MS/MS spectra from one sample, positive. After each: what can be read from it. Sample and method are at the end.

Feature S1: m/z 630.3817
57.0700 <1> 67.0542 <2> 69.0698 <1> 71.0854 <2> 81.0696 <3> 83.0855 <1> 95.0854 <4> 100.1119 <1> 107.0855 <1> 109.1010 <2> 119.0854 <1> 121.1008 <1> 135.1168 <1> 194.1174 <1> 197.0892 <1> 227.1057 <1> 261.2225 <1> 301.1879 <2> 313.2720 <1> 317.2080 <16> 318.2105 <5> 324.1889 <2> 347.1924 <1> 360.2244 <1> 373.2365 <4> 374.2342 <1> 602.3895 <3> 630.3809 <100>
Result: Likely formula C31H53N5O7 ([M+Na]+, ion C31H53N5NaO7+). Confidence 0.98. Retention time: 620 s.
Peak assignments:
- 57.0700: C4H9+
- 67.0542: C5H7+
- 69.0698: C5H9+
- 71.0854: C5H11+
- 81.0696: C6H9+
- 83.0855: C6H11+
- 95.0854: C7H11+
- 100.1119: C6H14N+
- 107.0855: C8H11+
- 109.1010: C8H13+
- 119.0854: C9H11+
- 121.1008: C9H13+
- 135.1168: C10H15+
- 194.1174: C11H16NO2+
- 197.0892: C7H14N2NaO3+
- 301.1879: C16H26N2NaO2+
- 317.2080: C18H30NaO3+
- 324.1889: C14H27N3NaO4+
- 373.2365: C23H33O4+
- 602.3895: C30H53N5NaO6+ (CO lost)
- 630.3809: precursor

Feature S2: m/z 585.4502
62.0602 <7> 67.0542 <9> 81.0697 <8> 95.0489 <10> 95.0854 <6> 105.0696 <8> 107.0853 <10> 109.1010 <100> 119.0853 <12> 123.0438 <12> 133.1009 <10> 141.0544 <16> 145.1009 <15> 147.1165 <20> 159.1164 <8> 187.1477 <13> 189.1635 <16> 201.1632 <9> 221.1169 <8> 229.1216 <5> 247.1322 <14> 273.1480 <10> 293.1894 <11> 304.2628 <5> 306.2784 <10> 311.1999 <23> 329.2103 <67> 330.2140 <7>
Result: Ion formula probably C37H61O5+. Confidence 0.81. Retention time: 631 s.
Peak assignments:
- 67.0542: C5H7+
- 81.0697: C6H9+
- 95.0489: C6H7O+
- 95.0854: C7H11+
- 105.0696: C8H9+
- 107.0853: C8H11+
- 109.1010: C8H13+
- 119.0853: C9H11+
- 123.0438: C7H7O2+
- 133.1009: C10H13+
- 141.0544: C7H9O3+
- 145.1009: C11H13+
- 147.1165: C11H15+
- 159.1164: C12H15+
- 187.1477: C14H19+
- 189.1635: C14H21+
- 201.1632: C15H21+
- 221.1169: C13H17O3+
- 229.1216: C15H17O2+
- 247.1322: C15H19O3+
- 273.1480: C17H21O3+
- 293.1894: C21H25O+
- 311.1999: C21H27O2+
- 329.2103: C21H29O3+

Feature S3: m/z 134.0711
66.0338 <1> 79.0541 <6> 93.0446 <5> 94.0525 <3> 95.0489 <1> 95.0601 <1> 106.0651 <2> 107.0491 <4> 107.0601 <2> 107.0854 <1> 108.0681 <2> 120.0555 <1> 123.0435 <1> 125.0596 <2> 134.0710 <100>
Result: Composition C7H8N3+; not identified further. Confidence 1.00. Retention time: 638 s.
Peak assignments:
- 66.0338: C4H4N+ (C3H4N2 lost)
- 79.0541: C6H7+ (CHN3 lost)
- 93.0446: C5H5N2+ (C2H3N lost)
- 94.0525: C5H6N2+•
- 95.0601: C5H7N2+ (C2HN lost)
- 107.0601: C6H7N2+ (HCN lost)
- 108.0681: C6H8N2+•
- 120.0555: C6H6N3+ (CH2 lost)
- 134.0710: precursor

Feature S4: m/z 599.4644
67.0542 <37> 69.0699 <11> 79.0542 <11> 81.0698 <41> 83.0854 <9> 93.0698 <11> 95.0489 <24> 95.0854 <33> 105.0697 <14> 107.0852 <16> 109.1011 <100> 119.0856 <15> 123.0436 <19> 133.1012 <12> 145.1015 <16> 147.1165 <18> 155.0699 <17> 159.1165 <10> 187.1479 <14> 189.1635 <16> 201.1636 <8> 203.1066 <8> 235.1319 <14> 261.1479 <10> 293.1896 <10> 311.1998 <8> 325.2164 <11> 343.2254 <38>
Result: Ion formula probably C38H63O5+. Confidence 0.64. Retention time: 646 s.
Peak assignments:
- 67.0542: C5H7+
- 69.0699: C5H9+
- 79.0542: C6H7+
- 81.0698: C6H9+
- 83.0854: C6H11+
- 93.0698: C7H9+
- 95.0489: C6H7O+
- 95.0854: C7H11+
- 105.0697: C8H9+
- 107.0852: C8H11+
- 109.1011: C8H13+
- 119.0856: C9H11+
- 123.0436: C7H7O2+
- 133.1012: C10H13+
- 145.1015: C11H13+
- 147.1165: C11H15+
- 155.0699: C8H11O3+
- 159.1165: C12H15+
- 187.1479: C14H19+
- 189.1635: C14H21+
- 201.1636: C15H21+
- 203.1066: C13H15O2+
- 235.1319: C14H19O3+
- 261.1479: C16H21O3+
- 293.1896: C21H25O+
- 311.1998: C21H27O2+
- 325.2164: C22H29O2+
- 343.2254: C22H31O3+

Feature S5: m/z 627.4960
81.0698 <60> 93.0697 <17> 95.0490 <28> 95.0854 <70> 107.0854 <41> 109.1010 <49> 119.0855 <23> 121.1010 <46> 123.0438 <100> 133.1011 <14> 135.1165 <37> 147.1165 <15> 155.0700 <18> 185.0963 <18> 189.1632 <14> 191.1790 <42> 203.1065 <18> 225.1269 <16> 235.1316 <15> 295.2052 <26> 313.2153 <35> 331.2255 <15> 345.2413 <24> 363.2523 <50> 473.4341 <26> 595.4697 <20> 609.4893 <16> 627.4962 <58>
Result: Level 4: C40H66O5 | [M+H]+. Retention time: 664 s.
Peak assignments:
- 81.0698: C6H9+
- 93.0697: C7H9+
- 95.0490: C6H7O+
- 95.0854: C7H11+
- 107.0854: C8H11+
- 109.1010: C8H13+
- 119.0855: C9H11+
- 121.1010: C9H13+
- 123.0438: C7H7O2+
- 133.1011: C10H13+
- 135.1165: C10H15+
- 147.1165: C11H15+
- 155.0700: C8H11O3+
- 185.0963: C13H13O+
- 189.1632: C14H21+
- 191.1790: C14H23+
- 203.1065: C13H15O2+
- 225.1269: C16H17O+
- 235.1316: C14H19O3+
- 295.2052: C21H27O+
- 313.2153: C21H29O2+
- 331.2255: C21H31O3+
- 345.2413: C22H33O3+
- 363.2523: C22H35O4+
- 473.4341: C32H57O2+ (C8H10O3 lost)
- 595.4697: C39H63O4+ (CH4O lost)
- 627.4962: precursor

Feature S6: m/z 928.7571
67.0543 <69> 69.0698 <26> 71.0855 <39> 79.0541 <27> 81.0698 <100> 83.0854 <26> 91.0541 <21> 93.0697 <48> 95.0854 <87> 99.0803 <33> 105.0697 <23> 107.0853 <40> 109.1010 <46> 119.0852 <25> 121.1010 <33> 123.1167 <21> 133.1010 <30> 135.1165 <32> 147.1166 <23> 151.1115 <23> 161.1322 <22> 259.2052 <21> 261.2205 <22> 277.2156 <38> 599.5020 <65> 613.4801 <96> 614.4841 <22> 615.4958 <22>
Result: Composition C55H103NNaO8+; not identified further. Another ion of the same compound would help confirm this. Confidence 0.91. Retention time: 667 s.
Peak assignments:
- 67.0543: C5H7+
- 69.0698: C5H9+
- 71.0855: C5H11+
- 79.0541: C6H7+
- 81.0698: C6H9+
- 83.0854: C6H11+
- 91.0541: C7H7+
- 93.0697: C7H9+
- 95.0854: C7H11+
- 99.0803: C6H11O+
- 105.0697: C8H9+
- 107.0853: C8H11+
- 109.1010: C8H13+
- 119.0852: C9H11+
- 121.1010: C9H13+
- 123.1167: C9H15+
- 133.1010: C10H13+
- 135.1165: C10H15+
- 147.1166: C11H15+
- 151.1115: C10H15O+
- 161.1322: C12H17+
- 259.2052: C18H27O+
- 261.2205: C18H29O+
- 277.2156: C18H29O2+
- 613.4801: C37H66NaO5+

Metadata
Mass spectrometer: Q Exactive
Preparation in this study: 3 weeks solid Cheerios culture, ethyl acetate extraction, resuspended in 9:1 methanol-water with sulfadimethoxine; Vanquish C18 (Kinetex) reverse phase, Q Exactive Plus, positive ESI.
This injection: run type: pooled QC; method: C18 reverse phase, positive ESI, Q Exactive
Project: Chemical and Genetic Fungal Diversity
